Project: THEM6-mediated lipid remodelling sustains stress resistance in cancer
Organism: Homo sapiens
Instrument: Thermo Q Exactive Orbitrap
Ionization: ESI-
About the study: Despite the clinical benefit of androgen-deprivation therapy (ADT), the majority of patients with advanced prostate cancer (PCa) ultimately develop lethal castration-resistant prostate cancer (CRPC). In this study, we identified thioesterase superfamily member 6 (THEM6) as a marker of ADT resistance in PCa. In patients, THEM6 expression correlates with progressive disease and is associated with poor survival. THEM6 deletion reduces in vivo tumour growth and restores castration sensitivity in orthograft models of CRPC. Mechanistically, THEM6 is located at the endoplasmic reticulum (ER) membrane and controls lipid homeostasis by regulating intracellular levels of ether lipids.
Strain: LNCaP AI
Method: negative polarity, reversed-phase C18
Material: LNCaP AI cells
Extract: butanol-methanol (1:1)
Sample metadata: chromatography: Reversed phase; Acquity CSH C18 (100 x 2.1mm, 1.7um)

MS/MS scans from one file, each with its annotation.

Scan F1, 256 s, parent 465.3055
465.305:100[precursor] 274.341:2 268.853:1 96.960:26[HO4S-]
What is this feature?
Likely formula C27H46O4S ([M-H]-, ion C27H45O4S-). Class: Steroids and steroid derivatives.
Chance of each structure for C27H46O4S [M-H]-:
  cholesterol sulfate, CC(C)CCCC(C)C1CCC2C3CC=C4CC(OS(=O)(=O)O)CCC4(C)C3CCC12C (38%)
  CC(CCC(C)(C)C)C1CCC2C3CC=C4CC(OS(=O)(=O)O)CCC4(C)C3CCC12C (9%)
  CC(C)CCCC(C)C1CCC2C3CC=C4C(OS(=O)(=O)O)CCCC4(C)C3CCC12C (8%)
  CC(C)CCCC(C)C1CCC2C3CC=C4CCCC(OS(=O)(=O)O)C4(C)C3CCC12C (7%)
  CC(C)CCCC(C)C1CC2C3CC=C4CC(OS(=O)(=O)O)CCC4(C)C3CCC2(C)C1 (7%)
  none of these (31%)

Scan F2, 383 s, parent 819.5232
819.530:11 702.495:6 419.292:6[C22H44O5P-] 391.849:6 327.232:35[C22H31O2-] 305.250:9 283.244:8[C21H31-] 281.249:100[C18H33O2-] 138.147:5
What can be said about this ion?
Likely formula C46H77O10P ([M-H]-, ion C46H76O10P-). Class: Glycerophospholipids.

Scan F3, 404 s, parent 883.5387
883.539:100[precursor] 756.954:7 743.488:7[C40H72O10P-] 384.827:7 329.248:26[C22H33O2-] 303.232:34[C20H31O2-] 281.250:26[C18H33O2-] 258.312:7 255.232:35[C16H31O2-] 241.013:48[C6H10O8P-] 213.996:6 152.996:14[C3H6O5P-] 96.970:7[H2O4P-] 78.959:9[O3P-]
What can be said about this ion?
PI 38:5, C47H81O13P, [M-H]-; phosphatidylinositol by its class-specific fragments. Sum composition; the individual chains are not resolved.

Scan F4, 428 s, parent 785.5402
785.536:20[precursor] 698.486:12 307.265:15[C20H35O2-] 295.264:25[C19H35O2-] 293.249:68[C19H33O2-] 282.252:20 281.249:100[C18H33O2-] 280.236:6 279.232:39[C18H31O2-] 267.233:16[C17H31O2-] 253.216:10 152.996:29[C3H6O5P-] 96.970:6[H2O4P-] 78.959:12[O3P-]
What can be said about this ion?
[M-H]- of PG 37:3, C43H79O10P (rule-based lipid annotation).

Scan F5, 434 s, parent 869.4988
771.524:98 416.039:17 377.246:19 329.245:22 281.248:100[C18H33O2-] 279.234:98[C18H31O2-] 241.012:28 152.996:67 143.909:15 139.094:18 97.059:16 96.960:19
What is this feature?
Lipid PI 34:2 (C43H79O13P, [M+Cl]-); chains and positions are not fixed. This ion alone may not settle the call.

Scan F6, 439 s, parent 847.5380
847.540:100[precursor] 799.592:13 320.397:12 305.249:19[C20H33O2-] 293.248:46[C19H33O2-] 281.249:19[C18H33O2-] 255.233:45[C16H31O2-] 241.012:48[C6H10O8P-] 152.996:12[C3H6O5P-] 136.135:11 133.171:11 94.914:10 91.062:9 83.870:10
Best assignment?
Lipid: PI 16:0_19:2 (C44H81O13P, [M-H]-).

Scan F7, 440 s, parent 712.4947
279.233:100[C18H31O2-] 253.217:40[C16H29O2-] 205.956:4 117.051:4
Identity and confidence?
Lipid PE 34:3 (C39H72NO8P, [M-H]-); chains and positions are not fixed.

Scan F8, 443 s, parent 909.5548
909.553:100[precursor] 599.320:4 581.309:12[C27H50O11P-] 419.258:13 327.233:19[C22H31O2-] 319.264:5 297.037:4 283.266:59 281.249:6 241.012:54[C6H10O8P-] 223.001:10[C6H8O7P-] 152.996:20[C3H6O5P-] 96.970:5 78.959:15[O3P-]
Identity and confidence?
Tentative: PI 40:6 (C49H83O13P, [M-H]-). Class: phosphatidylinositol.
